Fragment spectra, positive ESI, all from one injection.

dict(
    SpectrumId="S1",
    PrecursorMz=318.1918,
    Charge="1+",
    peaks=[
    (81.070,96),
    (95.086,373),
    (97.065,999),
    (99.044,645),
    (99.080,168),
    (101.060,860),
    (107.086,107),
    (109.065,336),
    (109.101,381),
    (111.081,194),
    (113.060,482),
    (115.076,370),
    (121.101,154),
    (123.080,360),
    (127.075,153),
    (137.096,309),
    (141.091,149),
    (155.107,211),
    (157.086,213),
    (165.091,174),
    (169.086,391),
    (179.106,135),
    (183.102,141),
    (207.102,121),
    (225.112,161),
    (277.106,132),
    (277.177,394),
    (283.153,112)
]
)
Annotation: The ion is C15H28NO6+. Retention 578 s.
Fragment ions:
- 283.153: C15H23O5+ loss of H2O + NH3
- 225.112: C12H17O4+ loss of C3H11NO2
- 207.102: C12H15O3+ loss of C3H13NO3
- 183.102: C10H15O3+ loss of C5H13NO3
- 169.086: C9H13O3+ loss of C6H15NO3
- 165.091: C10H13O2+ loss of C5H15NO4
- 157.086: C8H13O3+ loss of C7H15NO3
- 155.107: C9H15O2+ loss of C6H13NO4
- 141.091: C8H13O2+ loss of C7H15NO4
- 137.096: C9H13O+ loss of C6H15NO5
- 127.075: C7H11O2+ loss of C8H17NO4
- 123.080: C8H11O+ loss of C7H17NO5
- 121.101: C9H13+ loss of C6H15NO6
- 115.076: C6H11O2+
- 113.060: C6H9O2+
- 111.081: C7H11O+
- 109.101: C8H13+
- 109.065: C7H9O+
- 107.086: C8H11+
- 101.060: C5H9O2+
- 99.080: C6H11O+
- 99.044: C5H7O2+
- 97.065: C6H9O+
- 95.086: C7H11+
- 81.070: C6H9+

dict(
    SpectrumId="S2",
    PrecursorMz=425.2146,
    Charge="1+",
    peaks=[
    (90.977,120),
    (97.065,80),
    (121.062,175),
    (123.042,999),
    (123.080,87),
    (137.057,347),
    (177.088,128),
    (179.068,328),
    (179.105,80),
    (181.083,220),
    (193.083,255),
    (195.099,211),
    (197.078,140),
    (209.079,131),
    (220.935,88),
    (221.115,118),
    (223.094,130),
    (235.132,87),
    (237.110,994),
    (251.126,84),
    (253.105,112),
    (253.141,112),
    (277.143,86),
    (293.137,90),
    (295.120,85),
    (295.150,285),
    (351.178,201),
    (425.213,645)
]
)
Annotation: Ion C20H34NaO8+, likely [M+Na]+ of C20H34O8; structure open. Retention 583 s.
Fragment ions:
- 425.213: precursor
- 351.178: C17H28NaO6+ loss of C3H6O2
- 293.137: C14H22NaO5+ loss of C6H12O3
- 253.141: C12H22NaO4+ loss of C8H12O4
- 253.105: C11H18NaO5+ loss of C9H16O3
- 251.126: C12H20NaO4+ loss of C8H14O4
- 237.110: C11H18NaO4+ loss of C9H16O4
- 235.132: C12H20NaO3+ loss of C8H14O5
- 223.094: C10H16NaO4+
- 221.115: C11H18NaO3+
- 209.079: C9H14NaO4+
- 197.078: C8H14NaO4+
- 195.099: C9H16NaO3+
- 193.083: C9H14NaO3+
- 181.083: C8H14NaO3+
- 179.105: C9H16NaO2+
- 179.068: C8H12NaO3+
- 177.088: C9H14NaO2+
- 137.057: C6H10NaO2+
- 123.080: C8H11O+
- 123.042: C5H8NaO2+
- 121.062: C6H10NaO+
- 97.065: C6H9O+

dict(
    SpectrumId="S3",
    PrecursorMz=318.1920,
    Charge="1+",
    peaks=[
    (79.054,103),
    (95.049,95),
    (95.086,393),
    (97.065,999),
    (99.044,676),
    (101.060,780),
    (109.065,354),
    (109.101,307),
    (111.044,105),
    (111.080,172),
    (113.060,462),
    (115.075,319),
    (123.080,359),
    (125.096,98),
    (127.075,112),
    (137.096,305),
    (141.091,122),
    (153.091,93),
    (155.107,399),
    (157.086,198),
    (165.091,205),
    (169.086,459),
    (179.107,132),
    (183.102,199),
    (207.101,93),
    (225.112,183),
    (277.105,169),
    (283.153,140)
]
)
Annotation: Ion C15H28NO6+, likely [M+NH4]+ of C15H24O6; structure open. Retention 584 s.
Fragment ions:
- 283.153: C15H23O5+ loss of H2O + NH3
- 225.112: C12H17O4+ loss of C3H11NO2
- 183.102: C10H15O3+ loss of C5H13NO3
- 169.086: C9H13O3+ loss of C6H15NO3
- 165.091: C10H13O2+ loss of C5H15NO4
- 157.086: C8H13O3+ loss of C7H15NO3
- 155.107: C9H15O2+ loss of C6H13NO4
- 153.091: C9H13O2+ loss of C6H15NO4
- 141.091: C8H13O2+ loss of C7H15NO4
- 137.096: C9H13O+ loss of C6H15NO5
- 127.075: C7H11O2+ loss of C8H17NO4
- 125.096: C8H13O+ loss of C7H15NO5
- 123.080: C8H11O+ loss of C7H17NO5
- 115.075: C6H11O2+
- 113.060: C6H9O2+
- 111.080: C7H11O+
- 111.044: C6H7O2+
- 109.101: C8H13+
- 109.065: C7H9O+
- 101.060: C5H9O2+
- 99.044: C5H7O2+
- 97.065: C6H9O+
- 95.086: C7H11+
- 95.049: C6H7O+
- 79.054: C6H7+

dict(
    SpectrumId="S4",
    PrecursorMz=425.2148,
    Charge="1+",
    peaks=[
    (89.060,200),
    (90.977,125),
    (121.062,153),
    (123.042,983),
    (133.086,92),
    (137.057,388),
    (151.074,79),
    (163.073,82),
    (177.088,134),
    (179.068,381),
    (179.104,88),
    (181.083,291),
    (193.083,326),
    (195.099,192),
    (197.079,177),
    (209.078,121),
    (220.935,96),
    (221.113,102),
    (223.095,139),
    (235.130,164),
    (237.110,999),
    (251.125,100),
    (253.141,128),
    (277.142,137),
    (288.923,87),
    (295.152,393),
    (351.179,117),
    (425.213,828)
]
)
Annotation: Ion C20H34NaO8+, likely [M+Na]+ of C20H34O8; structure open. Retention 589 s.
Fragment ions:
- 425.213: precursor
- 351.179: C17H28NaO6+ loss of C3H6O2
- 295.152: C14H24NaO5+ loss of C6H10O3
- 277.142: C14H22NaO4+ loss of C6H12O4
- 253.141: C12H22NaO4+ loss of C8H12O4
- 251.125: C12H20NaO4+ loss of C8H14O4
- 237.110: C11H18NaO4+ loss of C9H16O4
- 235.130: C12H20NaO3+ loss of C8H14O5
- 223.095: C10H16NaO4+
- 209.078: C9H14NaO4+
- 197.079: C8H14NaO4+
- 195.099: C9H16NaO3+
- 193.083: C9H14NaO3+
- 181.083: C8H14NaO3+
- 179.104: C9H16NaO2+
- 179.068: C8H12NaO3+
- 177.088: C9H14NaO2+
- 163.073: C8H12NaO2+
- 151.074: C7H12NaO2+
- 137.057: C6H10NaO2+
- 133.086: C6H13O3+
- 123.042: C5H8NaO2+
- 121.062: C6H10NaO+
- 89.060: C4H9O2+

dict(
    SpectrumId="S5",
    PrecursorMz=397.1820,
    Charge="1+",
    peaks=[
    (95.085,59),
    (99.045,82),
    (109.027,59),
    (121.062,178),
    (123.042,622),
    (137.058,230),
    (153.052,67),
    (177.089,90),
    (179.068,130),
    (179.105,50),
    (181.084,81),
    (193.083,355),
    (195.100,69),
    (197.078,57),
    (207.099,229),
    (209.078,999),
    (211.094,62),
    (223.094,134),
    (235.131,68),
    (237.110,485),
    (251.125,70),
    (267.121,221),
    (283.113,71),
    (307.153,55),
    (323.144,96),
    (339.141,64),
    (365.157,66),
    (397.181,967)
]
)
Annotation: Ion C18H30NaO8+, likely [M+Na]+ of C18H30O8; structure open. Retention 589 s.
Fragment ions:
- 397.181: precursor
- 365.157: C17H26NaO7+ loss of CH4O
- 339.141: C15H24NaO7+ loss of C3H6O
- 307.153: C15H24NaO5+ loss of C3H6O3
- 267.121: C12H20NaO5+ loss of C6H10O3
- 251.125: C12H20NaO4+ loss of C6H10O4
- 237.110: C11H18NaO4+ loss of C7H12O4
- 235.131: C12H20NaO3+ loss of C6H10O5
- 223.094: C10H16NaO4+ loss of C8H14O4
- 211.094: C9H16NaO4+ loss of C9H14O4
- 209.078: C9H14NaO4+ loss of C9H16O4
- 207.099: C10H16NaO3+ loss of C8H14O5
- 197.078: C8H14NaO4+
- 195.100: C9H16NaO3+
- 193.083: C9H14NaO3+
- 181.084: C8H14NaO3+
- 179.105: C9H16NaO2+
- 179.068: C8H12NaO3+
- 177.089: C9H14NaO2+
- 153.052: C6H10NaO3+
- 137.058: C6H10NaO2+
- 123.042: C5H8NaO2+
- 121.062: C6H10NaO+
- 109.027: C4H6NaO2+
- 99.045: C5H7O2+
- 95.085: C7H11+

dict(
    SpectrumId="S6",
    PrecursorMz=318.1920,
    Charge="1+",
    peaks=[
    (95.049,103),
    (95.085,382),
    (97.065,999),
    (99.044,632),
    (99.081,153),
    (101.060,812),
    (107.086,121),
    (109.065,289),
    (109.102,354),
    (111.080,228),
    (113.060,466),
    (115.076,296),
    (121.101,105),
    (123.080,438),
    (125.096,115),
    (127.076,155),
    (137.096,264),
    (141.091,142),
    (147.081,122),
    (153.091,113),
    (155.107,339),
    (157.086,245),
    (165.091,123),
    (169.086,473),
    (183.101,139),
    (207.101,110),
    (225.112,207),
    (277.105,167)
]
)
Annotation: Ion C15H28NO6+, likely [M+NH4]+ of C15H24O6; structure open. Retention 591 s.
Fragment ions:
- 225.112: C12H17O4+ loss of C3H11NO2
- 183.101: C10H15O3+ loss of C5H13NO3
- 169.086: C9H13O3+ loss of C6H15NO3
- 165.091: C10H13O2+ loss of C5H15NO4
- 157.086: C8H13O3+ loss of C7H15NO3
- 155.107: C9H15O2+ loss of C6H13NO4
- 153.091: C9H13O2+ loss of C6H15NO4
- 147.081: C10H11O+ loss of C5H17NO5
- 141.091: C8H13O2+ loss of C7H15NO4
- 137.096: C9H13O+ loss of C6H15NO5
- 127.076: C7H11O2+ loss of C8H17NO4
- 125.096: C8H13O+ loss of C7H15NO5
- 123.080: C8H11O+ loss of C7H17NO5
- 121.101: C9H13+ loss of C6H15NO6
- 115.076: C6H11O2+
- 113.060: C6H9O2+
- 111.080: C7H11O+
- 109.102: C8H13+
- 109.065: C7H9O+
- 107.086: C8H11+
- 101.060: C5H9O2+
- 99.081: C6H11O+
- 99.044: C5H7O2+
- 97.065: C6H9O+
- 95.085: C7H11+
- 95.049: C6H7O+

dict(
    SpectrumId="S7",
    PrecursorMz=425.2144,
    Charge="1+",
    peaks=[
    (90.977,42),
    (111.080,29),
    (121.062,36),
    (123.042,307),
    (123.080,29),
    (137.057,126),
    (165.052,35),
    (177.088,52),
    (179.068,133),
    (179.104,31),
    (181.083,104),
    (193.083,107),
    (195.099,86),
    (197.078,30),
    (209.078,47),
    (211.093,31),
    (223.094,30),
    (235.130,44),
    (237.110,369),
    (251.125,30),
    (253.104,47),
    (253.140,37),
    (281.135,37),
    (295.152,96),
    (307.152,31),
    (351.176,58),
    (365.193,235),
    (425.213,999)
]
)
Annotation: Ion C20H34NaO8+, likely [M+Na]+ of C20H34O8; structure open. Retention 594 s.
Fragment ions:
- 425.213: precursor
- 365.193: C18H30NaO6+ loss of C2H4O2
- 351.176: C17H28NaO6+ loss of C3H6O2
- 307.152: C15H24NaO5+ loss of C5H10O3
- 295.152: C14H24NaO5+ loss of C6H10O3
- 281.135: C13H22NaO5+ loss of C7H12O3
- 253.140: C12H22NaO4+ loss of C8H12O4
- 253.104: C11H18NaO5+ loss of C9H16O3
- 251.125: C12H20NaO4+ loss of C8H14O4
- 237.110: C11H18NaO4+ loss of C9H16O4
- 235.130: C12H20NaO3+ loss of C8H14O5
- 223.094: C10H16NaO4+
- 211.093: C9H16NaO4+
- 209.078: C9H14NaO4+
- 197.078: C8H14NaO4+
- 195.099: C9H16NaO3+
- 193.083: C9H14NaO3+
- 181.083: C8H14NaO3+
- 179.104: C9H16NaO2+
- 179.068: C8H12NaO3+
- 177.088: C9H14NaO2+
- 165.052: C7H10NaO3+
- 137.057: C6H10NaO2+
- 123.080: C8H11O+
- 123.042: C5H8NaO2+
- 121.062: C6H10NaO+
- 111.080: C7H11O+

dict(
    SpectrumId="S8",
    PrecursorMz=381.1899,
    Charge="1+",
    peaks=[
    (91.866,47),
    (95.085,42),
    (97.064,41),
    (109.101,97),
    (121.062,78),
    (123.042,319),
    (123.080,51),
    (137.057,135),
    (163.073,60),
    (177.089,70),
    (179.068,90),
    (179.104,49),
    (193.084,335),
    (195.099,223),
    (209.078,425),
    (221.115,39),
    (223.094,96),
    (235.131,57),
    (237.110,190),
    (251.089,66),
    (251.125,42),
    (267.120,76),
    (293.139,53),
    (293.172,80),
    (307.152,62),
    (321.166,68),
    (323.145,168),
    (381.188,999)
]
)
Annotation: Ion C18H30NaO7+, likely [M+Na]+ of C18H30O7; structure open. Retention 595 s.
Fragment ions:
- 381.188: precursor
- 323.145: C15H24NaO6+ loss of C3H6O
- 321.166: C16H26NaO5+ loss of C2H4O2
- 307.152: C15H24NaO5+ loss of C3H6O2
- 293.172: C15H26NaO4+ loss of C3H4O3
- 293.139: C16H21O5+ loss of C2H9NaO2
- 267.120: C12H20NaO5+ loss of C6H10O2
- 251.125: C12H20NaO4+ loss of C6H10O3
- 251.089: C11H16NaO5+ loss of C7H14O2
- 237.110: C11H18NaO4+ loss of C7H12O3
- 235.131: C12H20NaO3+ loss of C6H10O4
- 223.094: C10H16NaO4+ loss of C8H14O3
- 221.115: C11H18NaO3+ loss of C7H12O4
- 209.078: C9H14NaO4+ loss of C9H16O3
- 195.099: C9H16NaO3+ loss of C9H14O4
- 193.084: C9H14NaO3+ loss of C9H16O4
- 179.104: C9H16NaO2+
- 179.068: C8H12NaO3+
- 177.089: C9H14NaO2+
- 163.073: C8H12NaO2+
- 137.057: C6H10NaO2+
- 123.080: C8H11O+
- 123.042: C5H8NaO2+
- 121.062: C6H10NaO+
- 109.101: C8H13+
- 97.064: C6H9O+
- 95.085: C7H11+

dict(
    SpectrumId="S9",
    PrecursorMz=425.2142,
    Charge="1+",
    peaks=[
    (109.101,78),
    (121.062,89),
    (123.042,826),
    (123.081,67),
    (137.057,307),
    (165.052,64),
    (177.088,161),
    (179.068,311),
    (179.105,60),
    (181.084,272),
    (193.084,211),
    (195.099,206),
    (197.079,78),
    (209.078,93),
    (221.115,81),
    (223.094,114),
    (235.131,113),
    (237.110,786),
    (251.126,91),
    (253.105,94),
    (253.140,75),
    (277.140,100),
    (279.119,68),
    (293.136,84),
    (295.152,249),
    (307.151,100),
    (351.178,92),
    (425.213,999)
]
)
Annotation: Ion C20H34NaO8+, likely [M+Na]+ of C20H34O8; structure open. Retention 600 s.
Fragment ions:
- 425.213: precursor
- 351.178: C17H28NaO6+ loss of C3H6O2
- 307.151: C15H24NaO5+ loss of C5H10O3
- 295.152: C14H24NaO5+ loss of C6H10O3
- 293.136: C14H22NaO5+ loss of C6H12O3
- 277.140: C14H22NaO4+ loss of C6H12O4
- 253.140: C12H22NaO4+ loss of C8H12O4
- 253.105: C11H18NaO5+ loss of C9H16O3
- 251.126: C12H20NaO4+ loss of C8H14O4
- 237.110: C11H18NaO4+ loss of C9H16O4
- 235.131: C12H20NaO3+ loss of C8H14O5
- 223.094: C10H16NaO4+
- 221.115: C11H18NaO3+
- 209.078: C9H14NaO4+
- 197.079: C8H14NaO4+
- 195.099: C9H16NaO3+
- 193.084: C9H14NaO3+
- 181.084: C8H14NaO3+
- 179.105: C9H16NaO2+
- 179.068: C8H12NaO3+
- 177.088: C9H14NaO2+
- 165.052: C7H10NaO3+
- 137.057: C6H10NaO2+
- 123.081: C8H11O+
- 123.042: C5H8NaO2+
- 121.062: C6H10NaO+
- 109.101: C8H13+

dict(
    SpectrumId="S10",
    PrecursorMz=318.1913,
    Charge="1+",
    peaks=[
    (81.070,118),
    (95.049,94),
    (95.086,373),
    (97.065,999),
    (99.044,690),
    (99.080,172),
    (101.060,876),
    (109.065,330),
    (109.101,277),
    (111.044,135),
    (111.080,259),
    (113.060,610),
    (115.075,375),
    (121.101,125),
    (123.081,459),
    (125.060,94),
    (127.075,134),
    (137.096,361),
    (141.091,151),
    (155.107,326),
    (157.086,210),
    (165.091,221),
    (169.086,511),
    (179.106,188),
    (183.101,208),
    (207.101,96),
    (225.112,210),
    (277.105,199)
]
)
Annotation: Ion C15H28NO6+, likely [M+NH4]+ of C15H24O6; structure open. Retention 601 s.
Fragment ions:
- 225.112: C12H17O4+ loss of C3H11NO2
- 207.101: C12H15O3+ loss of C3H13NO3
- 183.101: C10H15O3+ loss of C5H13NO3
- 169.086: C9H13O3+ loss of C6H15NO3
- 165.091: C10H13O2+ loss of C5H15NO4
- 157.086: C8H13O3+ loss of C7H15NO3
- 155.107: C9H15O2+ loss of C6H13NO4
- 141.091: C8H13O2+ loss of C7H15NO4
- 137.096: C9H13O+ loss of C6H15NO5
- 127.075: C7H11O2+ loss of C8H17NO4
- 125.060: C7H9O2+ loss of C8H19NO4
- 123.081: C8H11O+ loss of C7H17NO5
- 121.101: C9H13+ loss of C6H15NO6
- 115.075: C6H11O2+
- 113.060: C6H9O2+
- 111.080: C7H11O+
- 111.044: C6H7O2+
- 109.101: C8H13+
- 109.065: C7H9O+
- 101.060: C5H9O2+
- 99.080: C6H11O+
- 99.044: C5H7O2+
- 97.065: C6H9O+
- 95.086: C7H11+
- 95.049: C6H7O+
- 81.070: C6H9+

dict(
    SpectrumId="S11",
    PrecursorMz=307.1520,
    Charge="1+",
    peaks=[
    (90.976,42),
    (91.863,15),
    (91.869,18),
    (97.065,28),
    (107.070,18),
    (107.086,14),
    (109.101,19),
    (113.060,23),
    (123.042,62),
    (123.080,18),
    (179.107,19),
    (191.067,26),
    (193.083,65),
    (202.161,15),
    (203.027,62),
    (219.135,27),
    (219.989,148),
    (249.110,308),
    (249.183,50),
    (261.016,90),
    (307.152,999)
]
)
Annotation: Ion C15H24NaO5+, likely [M+Na]+ of C15H24O5; structure open. Retention 604 s.
Fragment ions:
- 307.152: precursor
- 249.110: C12H18NaO4+ loss of C3H6O
- 219.135: C12H20NaO2+ loss of C3H4O3
- 193.083: C9H14NaO3+ loss of C6H10O2
- 191.067: C9H12NaO3+ loss of C6H12O2
- 179.107: C11H15O2+ loss of C4H9NaO3
- 123.080: C8H11O+ loss of C7H13NaO4
- 123.042: C5H8NaO2+ loss of C10H16O3
- 113.060: C6H9O2+ loss of C9H15NaO3
- 109.101: C8H13+ loss of C7H11NaO5
- 107.086: C8H11+
- 107.070: C4H11O3+
- 97.065: C6H9O+
Ranked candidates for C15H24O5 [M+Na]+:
- 7% Dihydroartemisinin, CC1CCC2C(C)C(O)OC3OC4(C)CCC1C32OO4
- 5% C=CC(O)C1OC(C)(C)OC1C1OC(C)(C)OCC1=C
- 88% other

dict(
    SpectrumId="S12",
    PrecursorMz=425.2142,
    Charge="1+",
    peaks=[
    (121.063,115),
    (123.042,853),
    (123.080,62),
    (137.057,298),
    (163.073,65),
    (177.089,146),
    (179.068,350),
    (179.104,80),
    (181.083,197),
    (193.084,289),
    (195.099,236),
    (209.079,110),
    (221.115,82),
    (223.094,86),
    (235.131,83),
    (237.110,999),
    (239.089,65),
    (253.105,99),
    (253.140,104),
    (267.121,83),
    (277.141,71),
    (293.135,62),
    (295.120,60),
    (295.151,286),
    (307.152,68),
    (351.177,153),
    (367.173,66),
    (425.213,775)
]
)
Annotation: Ion C20H34NaO8+, likely [M+Na]+ of C20H34O8; structure open. Retention 606 s.
Fragment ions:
- 425.213: precursor
- 367.173: C17H28NaO7+ loss of C3H6O
- 351.177: C17H28NaO6+ loss of C3H6O2
- 307.152: C15H24NaO5+ loss of C5H10O3
- 295.151: C14H24NaO5+ loss of C6H10O3
- 293.135: C14H22NaO5+ loss of C6H12O3
- 277.141: C14H22NaO4+ loss of C6H12O4
- 267.121: C12H20NaO5+ loss of C8H14O3
- 253.140: C12H22NaO4+ loss of C8H12O4
- 253.105: C11H18NaO5+ loss of C9H16O3
- 239.089: C10H16NaO5+ loss of C10H18O3
- 237.110: C11H18NaO4+ loss of C9H16O4
- 235.131: C12H20NaO3+ loss of C8H14O5
- 223.094: C10H16NaO4+
- 221.115: C11H18NaO3+
- 209.079: C9H14NaO4+
- 195.099: C9H16NaO3+
- 193.084: C9H14NaO3+
- 181.083: C8H14NaO3+
- 179.104: C9H16NaO2+
- 179.068: C8H12NaO3+
- 177.089: C9H14NaO2+
- 163.073: C8H12NaO2+
- 137.057: C6H10NaO2+
- 123.080: C8H11O+
- 123.042: C5H8NaO2+
- 121.063: C6H10NaO+

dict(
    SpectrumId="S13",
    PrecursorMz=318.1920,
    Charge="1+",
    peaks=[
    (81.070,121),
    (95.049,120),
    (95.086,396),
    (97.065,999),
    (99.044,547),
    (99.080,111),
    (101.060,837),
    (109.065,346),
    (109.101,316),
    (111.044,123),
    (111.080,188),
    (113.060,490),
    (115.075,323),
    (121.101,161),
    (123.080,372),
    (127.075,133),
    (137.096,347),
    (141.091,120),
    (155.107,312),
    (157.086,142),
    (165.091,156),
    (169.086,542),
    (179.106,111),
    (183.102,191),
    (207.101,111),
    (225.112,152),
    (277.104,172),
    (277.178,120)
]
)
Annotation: Ion C15H28NO6+, likely [M+NH4]+ of C15H24O6; structure open. Retention 607 s.
Fragment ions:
- 225.112: C12H17O4+ loss of C3H11NO2
- 207.101: C12H15O3+ loss of C3H13NO3
- 183.102: C10H15O3+ loss of C5H13NO3
- 169.086: C9H13O3+ loss of C6H15NO3
- 165.091: C10H13O2+ loss of C5H15NO4
- 157.086: C8H13O3+ loss of C7H15NO3
- 155.107: C9H15O2+ loss of C6H13NO4
- 141.091: C8H13O2+ loss of C7H15NO4
- 137.096: C9H13O+ loss of C6H15NO5
- 127.075: C7H11O2+ loss of C8H17NO4
- 123.080: C8H11O+ loss of C7H17NO5
- 121.101: C9H13+ loss of C6H15NO6
- 115.075: C6H11O2+
- 113.060: C6H9O2+
- 111.080: C7H11O+
- 111.044: C6H7O2+
- 109.101: C8H13+
- 109.065: C7H9O+
- 101.060: C5H9O2+
- 99.080: C6H11O+
- 99.044: C5H7O2+
- 97.065: C6H9O+
- 95.086: C7H11+
- 95.049: C6H7O+
- 81.070: C6H9+

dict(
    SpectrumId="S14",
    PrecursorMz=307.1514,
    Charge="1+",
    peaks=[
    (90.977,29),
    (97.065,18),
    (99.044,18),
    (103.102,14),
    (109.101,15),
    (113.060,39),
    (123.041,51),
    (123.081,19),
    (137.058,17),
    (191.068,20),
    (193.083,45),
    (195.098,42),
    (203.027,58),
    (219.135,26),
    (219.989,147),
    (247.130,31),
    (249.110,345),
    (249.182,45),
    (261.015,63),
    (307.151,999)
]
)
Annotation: Ion C15H24NaO5+, likely [M+Na]+ of C15H24O5; structure open. Retention 610 s.
Fragment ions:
- 307.151: precursor
- 249.110: C12H18NaO4+ loss of C3H6O
- 247.130: C13H20NaO3+ loss of C2H4O2
- 219.135: C12H20NaO2+ loss of C3H4O3
- 195.098: C9H16NaO3+ loss of C6H8O2
- 193.083: C9H14NaO3+ loss of C6H10O2
- 191.068: C9H12NaO3+ loss of C6H12O2
- 137.058: C6H10NaO2+ loss of C9H14O3
- 123.081: C8H11O+ loss of C7H13NaO4
- 123.041: C5H8NaO2+ loss of C10H16O3
- 113.060: C6H9O2+ loss of C9H15NaO3
- 109.101: C8H13+ loss of C7H11NaO5
- 99.044: C5H7O2+
- 97.065: C6H9O+
Ranked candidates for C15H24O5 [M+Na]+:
- 7% Dihydroartemisinin, CC1CCC2C(C)C(O)OC3OC4(C)CCC1C32OO4
- 5% C=CC(O)C1OC(C)(C)OC1C1OC(C)(C)OCC1=C
- 88% other

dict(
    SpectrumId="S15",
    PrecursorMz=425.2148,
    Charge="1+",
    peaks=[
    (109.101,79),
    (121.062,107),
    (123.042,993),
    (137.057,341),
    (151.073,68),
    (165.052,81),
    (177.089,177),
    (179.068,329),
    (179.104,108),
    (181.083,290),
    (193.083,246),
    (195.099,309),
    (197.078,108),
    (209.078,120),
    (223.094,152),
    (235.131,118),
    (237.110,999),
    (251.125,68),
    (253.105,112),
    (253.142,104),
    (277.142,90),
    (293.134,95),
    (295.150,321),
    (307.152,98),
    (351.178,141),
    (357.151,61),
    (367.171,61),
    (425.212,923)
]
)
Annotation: Ion C20H34NaO8+, likely [M+Na]+ of C20H34O8; structure open. Retention 612 s.
Fragment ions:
- 425.212: precursor
- 367.171: C17H28NaO7+ loss of C3H6O
- 357.151: C15H26NaO8+ loss of C5H8
- 351.178: C17H28NaO6+ loss of C3H6O2
- 307.152: C15H24NaO5+ loss of C5H10O3
- 277.142: C14H22NaO4+ loss of C6H12O4
- 253.142: C12H22NaO4+ loss of C8H12O4
- 253.105: C11H18NaO5+ loss of C9H16O3
- 251.125: C12H20NaO4+ loss of C8H14O4
- 237.110: C11H18NaO4+ loss of C9H16O4
- 235.131: C12H20NaO3+ loss of C8H14O5
- 223.094: C10H16NaO4+
- 209.078: C9H14NaO4+
- 197.078: C8H14NaO4+
- 195.099: C9H16NaO3+
- 193.083: C9H14NaO3+
- 181.083: C8H14NaO3+
- 179.104: C9H16NaO2+
- 179.068: C8H12NaO3+
- 177.089: C9H14NaO2+
- 165.052: C7H10NaO3+
- 151.073: C7H12NaO2+
- 137.057: C6H10NaO2+
- 123.042: C5H8NaO2+
- 121.062: C6H10NaO+
- 109.101: C8H13+

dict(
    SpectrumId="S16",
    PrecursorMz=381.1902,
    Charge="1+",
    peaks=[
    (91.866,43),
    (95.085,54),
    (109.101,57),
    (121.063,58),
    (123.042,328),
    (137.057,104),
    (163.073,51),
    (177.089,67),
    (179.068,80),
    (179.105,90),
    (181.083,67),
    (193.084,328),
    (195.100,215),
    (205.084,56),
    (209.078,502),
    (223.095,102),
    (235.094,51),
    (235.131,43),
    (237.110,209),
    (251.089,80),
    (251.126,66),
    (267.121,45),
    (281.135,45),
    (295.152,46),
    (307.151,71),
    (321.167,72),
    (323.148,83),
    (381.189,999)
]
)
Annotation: Ion C18H30NaO7+, likely [M+Na]+ of C18H30O7; structure open. Retention 612 s.
Fragment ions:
- 381.189: precursor
- 321.167: C16H26NaO5+ loss of C2H4O2
- 307.151: C15H24NaO5+ loss of C3H6O2
- 295.152: C14H24NaO5+ loss of C4H6O2
- 281.135: C13H22NaO5+ loss of C5H8O2
- 267.121: C12H20NaO5+ loss of C6H10O2
- 251.126: C12H20NaO4+ loss of C6H10O3
- 251.089: C11H16NaO5+ loss of C7H14O2
- 237.110: C11H18NaO4+ loss of C7H12O3
- 235.131: C12H20NaO3+ loss of C6H10O4
- 235.094: C11H16NaO4+ loss of C7H14O3
- 223.095: C10H16NaO4+ loss of C8H14O3
- 209.078: C9H14NaO4+ loss of C9H16O3
- 205.084: C10H14NaO3+ loss of C8H16O4
- 195.100: C9H16NaO3+ loss of C9H14O4
- 193.084: C9H14NaO3+ loss of C9H16O4
- 181.083: C8H14NaO3+
- 179.105: C9H16NaO2+
- 179.068: C8H12NaO3+
- 177.089: C9H14NaO2+
- 163.073: C8H12NaO2+
- 137.057: C6H10NaO2+
- 123.042: C5H8NaO2+
- 121.063: C6H10NaO+
- 109.101: C8H13+
- 95.085: C7H11+

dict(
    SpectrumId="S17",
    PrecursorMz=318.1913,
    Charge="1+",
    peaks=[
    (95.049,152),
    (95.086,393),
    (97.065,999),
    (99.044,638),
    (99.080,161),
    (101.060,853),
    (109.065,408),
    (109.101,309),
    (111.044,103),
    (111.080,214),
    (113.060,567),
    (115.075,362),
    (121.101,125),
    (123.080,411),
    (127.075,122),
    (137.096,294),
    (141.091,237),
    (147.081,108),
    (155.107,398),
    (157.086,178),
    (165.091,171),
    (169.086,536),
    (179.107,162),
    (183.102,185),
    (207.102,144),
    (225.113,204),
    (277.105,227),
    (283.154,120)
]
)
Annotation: The ion is C15H28NO6+. Retention 613 s.
Fragment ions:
- 283.154: C15H23O5+ loss of H2O + NH3
- 225.113: C12H17O4+ loss of C3H11NO2
- 207.102: C12H15O3+ loss of C3H13NO3
- 183.102: C10H15O3+ loss of C5H13NO3
- 169.086: C9H13O3+ loss of C6H15NO3
- 165.091: C10H13O2+ loss of C5H15NO4
- 157.086: C8H13O3+ loss of C7H15NO3
- 155.107: C9H15O2+ loss of C6H13NO4
- 147.081: C10H11O+ loss of C5H17NO5
- 141.091: C8H13O2+ loss of C7H15NO4
- 137.096: C9H13O+ loss of C6H15NO5
- 127.075: C7H11O2+ loss of C8H17NO4
- 123.080: C8H11O+ loss of C7H17NO5
- 121.101: C9H13+ loss of C6H15NO6
- 115.075: C6H11O2+
- 113.060: C6H9O2+
- 111.080: C7H11O+
- 111.044: C6H7O2+
- 109.101: C8H13+
- 109.065: C7H9O+
- 101.060: C5H9O2+
- 99.080: C6H11O+
- 99.044: C5H7O2+
- 97.065: C6H9O+
- 95.086: C7H11+
- 95.049: C6H7O+

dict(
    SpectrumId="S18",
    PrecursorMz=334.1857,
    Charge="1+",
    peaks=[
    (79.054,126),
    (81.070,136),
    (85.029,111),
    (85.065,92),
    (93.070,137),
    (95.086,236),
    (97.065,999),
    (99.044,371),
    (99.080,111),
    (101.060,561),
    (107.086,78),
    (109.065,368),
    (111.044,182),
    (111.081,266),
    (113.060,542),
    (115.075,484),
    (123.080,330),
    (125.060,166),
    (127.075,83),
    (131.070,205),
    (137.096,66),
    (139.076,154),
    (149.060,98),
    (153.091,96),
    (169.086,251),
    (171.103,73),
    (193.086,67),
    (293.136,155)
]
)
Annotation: Ion C15H28NO7+, likely [M+NH4]+ of C15H24O7; structure open. Retention 613 s.
Fragment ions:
- 171.103: C9H15O3+ loss of C6H13NO4
- 169.086: C9H13O3+ loss of C6H15NO4
- 153.091: C9H13O2+ loss of C6H15NO5
- 149.060: C9H9O2+ loss of C6H19NO5
- 139.076: C8H11O2+ loss of C7H17NO5
- 137.096: C9H13O+ loss of C6H15NO6
- 131.070: C6H11O3+
- 127.075: C7H11O2+
- 125.060: C7H9O2+
- 123.080: C8H11O+
- 115.075: C6H11O2+
- 113.060: C6H9O2+
- 111.081: C7H11O+
- 111.044: C6H7O2+
- 109.065: C7H9O+
- 107.086: C8H11+
- 101.060: C5H9O2+
- 99.080: C6H11O+
- 99.044: C5H7O2+
- 97.065: C6H9O+
- 95.086: C7H11+
- 93.070: C7H9+
- 85.065: C5H9O+
- 85.029: C4H5O2+
- 81.070: C6H9+
- 79.054: C6H7+

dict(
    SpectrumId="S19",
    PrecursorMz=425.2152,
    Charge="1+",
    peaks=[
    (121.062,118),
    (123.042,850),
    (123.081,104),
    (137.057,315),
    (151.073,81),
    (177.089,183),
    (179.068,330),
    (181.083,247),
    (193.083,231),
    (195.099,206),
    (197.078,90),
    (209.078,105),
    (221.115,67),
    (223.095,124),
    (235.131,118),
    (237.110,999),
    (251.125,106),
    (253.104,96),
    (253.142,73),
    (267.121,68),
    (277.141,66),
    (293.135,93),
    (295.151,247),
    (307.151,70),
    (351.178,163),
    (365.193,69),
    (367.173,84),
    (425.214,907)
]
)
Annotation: Ion C20H34NaO8+, likely [M+Na]+ of C20H34O8; structure open. Retention 618 s.
Fragment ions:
- 425.214: precursor
- 367.173: C17H28NaO7+ loss of C3H6O
- 365.193: C18H30NaO6+ loss of C2H4O2
- 351.178: C17H28NaO6+ loss of C3H6O2
- 307.151: C15H24NaO5+ loss of C5H10O3
- 295.151: C14H24NaO5+ loss of C6H10O3
- 293.135: C14H22NaO5+ loss of C6H12O3
- 277.141: C14H22NaO4+ loss of C6H12O4
- 267.121: C12H20NaO5+ loss of C8H14O3
- 253.142: C12H22NaO4+ loss of C8H12O4
- 253.104: C11H18NaO5+ loss of C9H16O3
- 251.125: C12H20NaO4+ loss of C8H14O4
- 237.110: C11H18NaO4+ loss of C9H16O4
- 235.131: C12H20NaO3+ loss of C8H14O5
- 223.095: C10H16NaO4+
- 221.115: C11H18NaO3+
- 209.078: C9H14NaO4+
- 197.078: C8H14NaO4+
- 195.099: C9H16NaO3+
- 193.083: C9H14NaO3+
- 181.083: C8H14NaO3+
- 179.068: C8H12NaO3+
- 177.089: C9H14NaO2+
- 151.073: C7H12NaO2+
- 137.057: C6H10NaO2+
- 123.081: C8H11O+
- 123.042: C5H8NaO2+
- 121.062: C6H10NaO+

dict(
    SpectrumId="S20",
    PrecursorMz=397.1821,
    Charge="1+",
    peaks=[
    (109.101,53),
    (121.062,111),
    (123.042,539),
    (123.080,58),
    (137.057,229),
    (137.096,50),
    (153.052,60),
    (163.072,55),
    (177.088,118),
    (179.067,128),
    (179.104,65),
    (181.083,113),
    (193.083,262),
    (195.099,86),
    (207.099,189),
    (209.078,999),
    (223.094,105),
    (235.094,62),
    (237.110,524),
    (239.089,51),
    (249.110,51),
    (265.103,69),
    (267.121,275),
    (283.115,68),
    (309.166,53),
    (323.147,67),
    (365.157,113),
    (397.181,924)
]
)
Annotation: Ion C18H30NaO8+, likely [M+Na]+ of C18H30O8; structure open. Retention 618 s.
Fragment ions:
- 397.181: precursor
- 365.157: C17H26NaO7+ loss of CH4O
- 323.147: C15H24NaO6+ loss of C3H6O2
- 283.115: C12H20NaO6+ loss of C6H10O2
- 267.121: C12H20NaO5+ loss of C6H10O3
- 249.110: C12H18NaO4+ loss of C6H12O4
- 239.089: C10H16NaO5+ loss of C8H14O3
- 237.110: C11H18NaO4+ loss of C7H12O4
- 235.094: C11H16NaO4+ loss of C7H14O4
- 223.094: C10H16NaO4+ loss of C8H14O4
- 209.078: C9H14NaO4+ loss of C9H16O4
- 207.099: C10H16NaO3+ loss of C8H14O5
- 195.099: C9H16NaO3+
- 193.083: C9H14NaO3+
- 181.083: C8H14NaO3+
- 179.104: C9H16NaO2+
- 179.067: C8H12NaO3+
- 177.088: C9H14NaO2+
- 163.072: C8H12NaO2+
- 153.052: C6H10NaO3+
- 137.096: C9H13O+
- 137.057: C6H10NaO2+
- 123.080: C8H11O+
- 123.042: C5H8NaO2+
- 121.062: C6H10NaO+
- 109.101: C8H13+

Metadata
Organism: Escherichia coli
MS platform: Q Exactive
Preparation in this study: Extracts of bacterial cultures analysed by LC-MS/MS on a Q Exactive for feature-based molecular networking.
Strain: Nissle
Data set: LC-MS viewer Example Data E. coli Nissel
Tags: LC-MS viewer, Feature-based Molecular Networking, Metabolomics, Test Data, KO Mutant, E. coli Nissel
